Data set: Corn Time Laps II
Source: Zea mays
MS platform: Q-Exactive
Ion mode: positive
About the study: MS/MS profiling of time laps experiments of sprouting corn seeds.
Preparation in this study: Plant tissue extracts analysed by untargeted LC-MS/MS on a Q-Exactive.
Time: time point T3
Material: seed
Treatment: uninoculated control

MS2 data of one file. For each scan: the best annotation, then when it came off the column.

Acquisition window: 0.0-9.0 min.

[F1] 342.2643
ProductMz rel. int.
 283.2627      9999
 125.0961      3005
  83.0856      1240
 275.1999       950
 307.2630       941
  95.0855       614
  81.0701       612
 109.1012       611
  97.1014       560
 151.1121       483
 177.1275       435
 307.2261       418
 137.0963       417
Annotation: Likely formula C19H32O4 ([M+NH4]+, ion C19H36NO4+). Estimated probability 0.99. Eluted at 328 s.
Peaks: m/z 307.2261 C19H31O3+; m/z 283.2627 C18H35O2+; m/z 275.1999 C18H27O2+; m/z 177.1275 C12H17O+; m/z 151.1121 C10H15O+; m/z 137.0963 C9H13O+; m/z 125.0961 C8H13O+; m/z 109.1012 C8H13+; m/z 97.1014 C7H13+; m/z 95.0855 C7H11+; m/z 83.0856 C6H11+; m/z 81.0701 C6H9+

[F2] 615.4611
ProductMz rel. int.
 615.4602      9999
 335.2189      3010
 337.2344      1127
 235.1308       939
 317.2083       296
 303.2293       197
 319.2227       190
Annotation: Likely formula C36H64O6 ([M+Na]+, ion C36H64NaO6+). Likely class: Fatty Acyls. Estimated probability 0.95. Eluted at 353 s.
Peaks: m/z 615.4602 C36H64NaO6+ precursor; m/z 337.2344 C18H34NaO4+; m/z 335.2189 C18H32NaO4+; m/z 319.2227 C18H32NaO3+; m/z 317.2083 C18H30NaO3+; m/z 303.2293 C18H32NaO2+; m/z 235.1308 C12H20NaO3+

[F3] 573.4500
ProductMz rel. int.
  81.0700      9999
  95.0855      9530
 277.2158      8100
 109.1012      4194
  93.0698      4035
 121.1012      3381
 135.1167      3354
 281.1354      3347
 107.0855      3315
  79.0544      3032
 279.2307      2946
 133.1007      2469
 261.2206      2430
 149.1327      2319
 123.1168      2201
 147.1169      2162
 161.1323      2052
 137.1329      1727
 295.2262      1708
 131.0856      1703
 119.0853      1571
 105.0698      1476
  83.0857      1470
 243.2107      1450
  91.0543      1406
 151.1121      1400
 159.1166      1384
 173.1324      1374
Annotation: Best ion formula, uncertain: C36H61O5+. Estimated probability 0.55. Eluted at 347 s.
Peaks: m/z 295.2262 C18H31O3+; m/z 279.2307 C18H31O2+; m/z 277.2158 C18H29O2+; m/z 261.2206 C18H29O+; m/z 243.2107 C18H27+; m/z 173.1324 C13H17+; m/z 161.1323 C12H17+; m/z 159.1166 C12H15+; m/z 151.1121 C10H15O+; m/z 149.1327 C11H17+; m/z 147.1169 C11H15+; m/z 137.1329 C10H17+; m/z 135.1167 C10H15+; m/z 133.1007 C10H13+; m/z 131.0856 C10H11+; m/z 123.1168 C9H15+; m/z 121.1012 C9H13+; m/z 119.0853 C9H11+; m/z 109.1012 C8H13+; m/z 107.0855 C8H11+; m/z 105.0698 C8H9+; m/z 95.0855 C7H11+; m/z 93.0698 C7H9+; m/z 91.0543 C7H7+; m/z 83.0857 C6H11+; m/z 81.0700 C6H9+; m/z 79.0544 C6H7+

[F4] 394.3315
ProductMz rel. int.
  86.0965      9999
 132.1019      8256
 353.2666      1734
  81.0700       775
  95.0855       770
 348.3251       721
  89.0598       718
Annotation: FA 18:2 amide of leucine, C24H43NO3, [M+H]+ (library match). The chain is known only by its carbons and double bonds. Eluted at 339 s.
Peaks: m/z 348.3251 C23H42NO+; m/z 132.1019 C6H14NO2+; m/z 95.0855 C7H11+; m/z 86.0965 C5H12N+; m/z 81.0700 C6H9+

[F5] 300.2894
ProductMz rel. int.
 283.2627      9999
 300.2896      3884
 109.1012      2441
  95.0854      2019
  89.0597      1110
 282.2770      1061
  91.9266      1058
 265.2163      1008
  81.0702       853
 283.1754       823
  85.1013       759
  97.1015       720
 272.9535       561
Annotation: The ion is C18H38NO2+. Estimated probability 1.00. Eluted at 333 s.
Peaks: m/z 300.2896 C18H38NO2+ precursor; m/z 283.2627 C18H35O2+; m/z 109.1012 C8H13+; m/z 97.1015 C7H13+; m/z 95.0854 C7H11+; m/z 85.1013 C6H13+; m/z 81.0702 C6H9+

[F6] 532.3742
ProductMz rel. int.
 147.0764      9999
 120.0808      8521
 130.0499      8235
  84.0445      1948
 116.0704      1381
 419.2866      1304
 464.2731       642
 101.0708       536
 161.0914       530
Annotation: Likely formula C30H49N3O5 ([M+H]+, ion C30H50N3O5+). Estimated probability 0.98. Eluted at 330 s.
Candidates for C30H49N3O5 [M+H]+, with the chance of each: CCCCCCCCCCCCCCCC(=O)NC(CCC(N)=O)C(=O)NC(Cc1ccccc1)C(=O)O (in silico), p=7%; CCCCCCCCCCCCCCCC(=O)NC(Cc1ccccc1)C(=O)NC(CCC(N)=O)C(=O)O (in silico), p=5%; none of these, p=88%
Peaks: m/z 161.0914 C6H13N2O3+; m/z 147.0764 C5H11N2O3+; m/z 130.0499 C5H8NO3+; m/z 120.0808 C8H10N+; m/z 116.0704 C5H10NO2+; m/z 101.0708 C4H9N2O+; m/z 84.0445 C4H6NO+

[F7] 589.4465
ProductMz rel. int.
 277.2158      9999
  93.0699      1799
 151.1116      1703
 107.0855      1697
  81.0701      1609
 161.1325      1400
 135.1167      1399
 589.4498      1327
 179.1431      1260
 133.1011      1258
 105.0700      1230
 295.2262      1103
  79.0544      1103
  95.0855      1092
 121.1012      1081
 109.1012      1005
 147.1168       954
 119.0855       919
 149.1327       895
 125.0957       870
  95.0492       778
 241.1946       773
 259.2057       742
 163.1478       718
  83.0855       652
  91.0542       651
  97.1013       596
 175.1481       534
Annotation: The ion is C36H61O6+. Estimated probability 0.97. Eluted at 337 s.
Peaks: m/z 589.4498 C36H61O6+ precursor; m/z 295.2262 C18H31O3+; m/z 277.2158 C18H29O2+; m/z 259.2057 C18H27O+; m/z 241.1946 C18H25+; m/z 179.1431 C12H19O+; m/z 175.1481 C13H19+; m/z 163.1478 C12H19+; m/z 161.1325 C12H17+; m/z 151.1116 C10H15O+; m/z 149.1327 C11H17+; m/z 147.1168 C11H15+; m/z 135.1167 C10H15+; m/z 133.1011 C10H13+; m/z 125.0957 C8H13O+; m/z 121.1012 C9H13+; m/z 119.0855 C9H11+; m/z 109.1012 C8H13+; m/z 107.0855 C8H11+; m/z 105.0700 C8H9+; m/z 97.1013 C7H13+; m/z 95.0855 C7H11+; m/z 95.0492 C6H7O+; m/z 93.0699 C7H9+; m/z 91.0542 C7H7+; m/z 83.0855 C6H11+; m/z 81.0701 C6H9+; m/z 79.0544 C6H7+

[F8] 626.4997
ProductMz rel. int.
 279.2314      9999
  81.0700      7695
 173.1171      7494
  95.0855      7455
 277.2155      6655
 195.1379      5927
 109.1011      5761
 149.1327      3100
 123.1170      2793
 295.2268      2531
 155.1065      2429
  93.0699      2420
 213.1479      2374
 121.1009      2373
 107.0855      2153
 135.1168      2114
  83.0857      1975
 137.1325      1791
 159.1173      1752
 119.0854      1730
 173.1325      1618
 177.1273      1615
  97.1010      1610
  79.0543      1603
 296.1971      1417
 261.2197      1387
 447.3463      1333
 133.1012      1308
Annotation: Likely formula C36H64O7 ([M+NH4]+, ion C36H68NO7+). Estimated probability 0.93. Eluted at 338 s.
Peaks: m/z 296.1971 C17H28O4+•; m/z 295.2268 C18H31O3+; m/z 279.2314 C18H31O2+; m/z 277.2155 C18H29O2+; m/z 213.1479 C12H21O3+; m/z 195.1379 C12H19O2+; m/z 177.1273 C12H17O+; m/z 173.1325 C13H17+; m/z 173.1171 C9H17O3+; m/z 159.1173 C12H15+; m/z 155.1065 C9H15O2+; m/z 149.1327 C11H17+; m/z 137.1325 C10H17+; m/z 135.1168 C10H15+; m/z 133.1012 C10H13+; m/z 123.1170 C9H15+; m/z 121.1009 C9H13+; m/z 119.0854 C9H11+; m/z 109.1011 C8H13+; m/z 107.0855 C8H11+; m/z 97.1010 C7H13+; m/z 95.0855 C7H11+; m/z 93.0699 C7H9+; m/z 83.0857 C6H11+; m/z 81.0700 C6H9+; m/z 79.0543 C6H7+

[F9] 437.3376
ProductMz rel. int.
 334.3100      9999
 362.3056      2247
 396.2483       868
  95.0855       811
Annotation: Likely formula C25H44N2O4 ([M+H]+, ion C25H45N2O4+). Likely class: Carboxylic acids and derivatives. Estimated probability 0.97. Eluted at 328 s.
Candidates for C25H44N2O4 [M+H]+, with the chance of each: CCCCCC=CCC=CCCCCCCCC(=O)NC(C(=O)NCC(=O)O)C(C)C (in silico), p=15%; none of these, p=85%
Peaks: m/z 362.3056 C23H40NO2+; m/z 334.3100 C22H40NO+; m/z 95.0855 C7H11+

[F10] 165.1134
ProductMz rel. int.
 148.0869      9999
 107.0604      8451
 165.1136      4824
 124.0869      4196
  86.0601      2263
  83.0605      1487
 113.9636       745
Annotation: The ion is C8H13N4+. Estimated probability 1.00. Eluted at 465 s.
Peaks: m/z 165.1136 C8H13N4+ precursor; m/z 148.0869 C8H10N3+; m/z 124.0869 C6H10N3+; m/z 107.0604 C6H7N2+; m/z 83.0605 C4H7N2+

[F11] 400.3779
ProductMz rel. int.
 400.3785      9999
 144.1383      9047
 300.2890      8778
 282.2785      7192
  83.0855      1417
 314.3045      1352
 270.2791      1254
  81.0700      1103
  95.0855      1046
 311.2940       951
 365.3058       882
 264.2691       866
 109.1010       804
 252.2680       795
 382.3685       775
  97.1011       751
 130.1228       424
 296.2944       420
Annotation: Likely formula C24H49NO3 ([M+H]+, ion C24H50NO3+). Estimated probability 0.79. Eluted at 331 s.
Peaks: m/z 400.3785 C24H50NO3+ precursor; m/z 382.3685 C24H48NO2+; m/z 314.3045 C19H40NO2+; m/z 311.2940 C20H39O2+; m/z 300.2890 C18H38NO2+; m/z 296.2944 C19H38NO+; m/z 282.2785 C18H36NO+; m/z 270.2791 C17H36NO+; m/z 252.2680 C17H34N+; m/z 144.1383 C8H18NO+; m/z 130.1228 C7H16NO+; m/z 109.1010 C8H13+; m/z 97.1011 C7H13+; m/z 95.0855 C7H11+; m/z 83.0855 C6H11+; m/z 81.0700 C6H9+

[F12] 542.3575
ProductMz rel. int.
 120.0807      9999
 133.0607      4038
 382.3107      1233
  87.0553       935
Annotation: Likely formula C31H47N3O5 ([M+H]+, ion C31H48N3O5+). Estimated probability 0.92. Eluted at 325 s.
Candidates for C31H47N3O5 [M+H]+, with the chance of each: CCCCCC=CCC=CCCCCCCCC(=O)NC(Cc1ccccc1)C(=O)NC(CC(N)=O)C(=O)O (in silico), p=16%; CCCCCC=CCC=CCCCCCCCC(=O)NC(CC(N)=O)C(=O)NC(Cc1ccccc1)C(=O)O (in silico), p=5%; none of these, p=79%
Peaks: m/z 382.3107 C26H40NO+; m/z 133.0607 C4H9N2O3+; m/z 120.0807 C8H10N+; m/z 87.0553 C3H7N2O+

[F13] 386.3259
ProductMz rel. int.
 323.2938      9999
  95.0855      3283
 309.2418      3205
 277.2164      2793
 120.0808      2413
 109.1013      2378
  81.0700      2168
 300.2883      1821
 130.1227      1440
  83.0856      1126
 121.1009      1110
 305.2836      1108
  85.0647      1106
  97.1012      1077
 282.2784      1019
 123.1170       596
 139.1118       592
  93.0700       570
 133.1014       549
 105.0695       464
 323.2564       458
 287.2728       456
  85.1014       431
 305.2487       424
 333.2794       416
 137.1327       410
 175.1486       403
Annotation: The ion is C22H44NO4+. Estimated probability 0.98. Eluted at 335 s.
Peaks: m/z 333.2794 C22H37O2+; m/z 323.2938 C21H39O2+; m/z 323.2564 C20H35O3+; m/z 309.2418 C19H33O3+; m/z 305.2836 C21H37O+; m/z 305.2487 C20H33O2+; m/z 300.2883 C18H38NO2+; m/z 287.2728 C21H35+; m/z 282.2784 C18H36NO+; m/z 175.1486 C13H19+; m/z 139.1118 C9H15O+; m/z 137.1327 C10H17+; m/z 133.1014 C10H13+; m/z 123.1170 C9H15+; m/z 121.1009 C9H13+; m/z 109.1013 C8H13+; m/z 105.0695 C8H9+; m/z 97.1012 C7H13+; m/z 95.0855 C7H11+; m/z 93.0700 C7H9+; m/z 85.1014 C6H13+; m/z 85.0647 C5H9O+; m/z 83.0856 C6H11+; m/z 81.0700 C6H9+

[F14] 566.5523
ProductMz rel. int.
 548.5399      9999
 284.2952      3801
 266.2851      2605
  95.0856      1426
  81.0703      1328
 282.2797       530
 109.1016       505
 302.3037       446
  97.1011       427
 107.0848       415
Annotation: Likely formula C36H71NO3 ([M+H]+, ion C36H72NO3+). Estimated probability 0.97. Eluted at 373 s.
Peaks: m/z 548.5399 C36H70NO2+; m/z 302.3037 C18H40NO2+; m/z 284.2952 C18H38NO+; m/z 282.2797 C18H36NO+; m/z 266.2851 C18H36N+; m/z 109.1016 C8H13+; m/z 107.0848 C8H11+; m/z 97.1011 C7H13+; m/z 95.0856 C7H11+; m/z 81.0703 C6H9+

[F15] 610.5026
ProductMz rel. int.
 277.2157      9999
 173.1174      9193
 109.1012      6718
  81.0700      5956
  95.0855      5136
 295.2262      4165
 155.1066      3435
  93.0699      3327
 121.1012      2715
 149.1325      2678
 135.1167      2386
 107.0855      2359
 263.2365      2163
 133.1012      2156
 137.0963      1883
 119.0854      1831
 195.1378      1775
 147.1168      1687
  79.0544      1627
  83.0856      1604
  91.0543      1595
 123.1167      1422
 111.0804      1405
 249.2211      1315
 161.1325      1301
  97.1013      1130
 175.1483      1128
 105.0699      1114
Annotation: Likely formula C36H64O6 ([M+NH4]+, ion C36H68NO6+). Likely class: Fatty Acyls. Estimated probability 0.97. Eluted at 359 s.
Peaks: m/z 295.2262 C18H31O3+; m/z 277.2157 C18H29O2+; m/z 263.2365 C18H31O+; m/z 249.2211 C17H29O+; m/z 195.1378 C12H19O2+; m/z 175.1483 C13H19+; m/z 173.1174 C9H17O3+; m/z 161.1325 C12H17+; m/z 155.1066 C9H15O2+; m/z 149.1325 C11H17+; m/z 147.1168 C11H15+; m/z 137.0963 C9H13O+; m/z 135.1167 C10H15+; m/z 133.1012 C10H13+; m/z 123.1167 C9H15+; m/z 121.1012 C9H13+; m/z 119.0854 C9H11+; m/z 111.0804 C7H11O+; m/z 109.1012 C8H13+; m/z 107.0855 C8H11+; m/z 105.0699 C8H9+; m/z 97.1013 C7H13+; m/z 95.0855 C7H11+; m/z 93.0699 C7H9+; m/z 91.0543 C7H7+; m/z 83.0856 C6H11+; m/z 81.0700 C6H9+; m/z 79.0544 C6H7+

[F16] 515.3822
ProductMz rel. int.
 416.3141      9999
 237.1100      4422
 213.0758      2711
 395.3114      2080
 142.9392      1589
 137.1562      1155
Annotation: Likely formula C29H52N2O4 ([M+Na]+, ion C29H52N2NaO4+). Estimated probability 0.92. Eluted at 339 s.
Peaks: m/z 395.3114 C22H44NaO4+; m/z 237.1100 C11H18NaO4+

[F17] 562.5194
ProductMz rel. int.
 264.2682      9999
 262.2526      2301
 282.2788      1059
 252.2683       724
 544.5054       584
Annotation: Lipid: Cer 18:1;O2/18:2 (C36H67NO3, [M+H]+). Eluted at 422 s.
Peaks: m/z 282.2788 C18H36NO+; m/z 264.2682 C18H34N+; m/z 262.2526 C18H32N+; m/z 252.2683 C17H34N+

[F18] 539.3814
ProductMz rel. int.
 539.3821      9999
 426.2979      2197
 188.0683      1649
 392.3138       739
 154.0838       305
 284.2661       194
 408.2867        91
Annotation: Likely formula C31H52N2O4 ([M+Na]+, ion C31H52N2NaO4+). Estimated probability 0.99. Eluted at 346 s.
Candidates for C31H52N2O4 [M+Na]+, with the chance of each: CCCCCCCCCCCCCCCC(=O)NC(C(=O)NC(Cc1ccccc1)C(=O)O)C(C)CC (in silico), p=5%; CCCCCCCCCCCCCCCC(=O)NC(CC(C)C)C(=O)NC(Cc1ccccc1)C(=O)O (in silico), p=3%; CCCCCCCCCCCCCCCC(=O)NC(Cc1ccccc1)C(=O)NC(CC(C)C)C(=O)O (in silico), p=3%; none of these, p=89%
Peaks: m/z 539.3821 C31H52N2NaO4+ precursor; m/z 408.2867 C25H39NNaO2+; m/z 188.0683 C9H11NNaO2+; m/z 154.0838 C6H13NNaO2+

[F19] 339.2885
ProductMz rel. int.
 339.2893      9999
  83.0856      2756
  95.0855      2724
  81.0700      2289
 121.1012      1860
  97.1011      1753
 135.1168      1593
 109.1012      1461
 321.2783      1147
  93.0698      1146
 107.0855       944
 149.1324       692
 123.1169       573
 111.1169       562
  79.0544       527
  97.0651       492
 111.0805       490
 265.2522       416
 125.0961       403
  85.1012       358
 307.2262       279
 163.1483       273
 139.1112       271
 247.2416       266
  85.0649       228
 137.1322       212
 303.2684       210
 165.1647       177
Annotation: Likely formula C21H40O4 ([M+H-H2O]+, ion C21H39O3+). Estimated probability 0.97. Eluted at 333 s.
Peaks: m/z 339.2893 C21H39O3+ precursor; m/z 321.2783 C21H37O2+; m/z 303.2684 C21H35O+; m/z 265.2522 C18H33O+; m/z 247.2416 C18H31+; m/z 165.1647 C12H21+; m/z 163.1483 C12H19+; m/z 149.1324 C11H17+; m/z 139.1112 C9H15O+; m/z 137.1322 C10H17+; m/z 135.1168 C10H15+; m/z 125.0961 C8H13O+; m/z 123.1169 C9H15+; m/z 121.1012 C9H13+; m/z 111.1169 C8H15+; m/z 111.0805 C7H11O+; m/z 109.1012 C8H13+; m/z 107.0855 C8H11+; m/z 97.1011 C7H13+; m/z 97.0651 C6H9O+; m/z 95.0855 C7H11+; m/z 93.0698 C7H9+; m/z 85.1012 C6H13+; m/z 85.0649 C5H9O+; m/z 83.0856 C6H11+; m/z 81.0700 C6H9+; m/z 79.0544 C6H7+
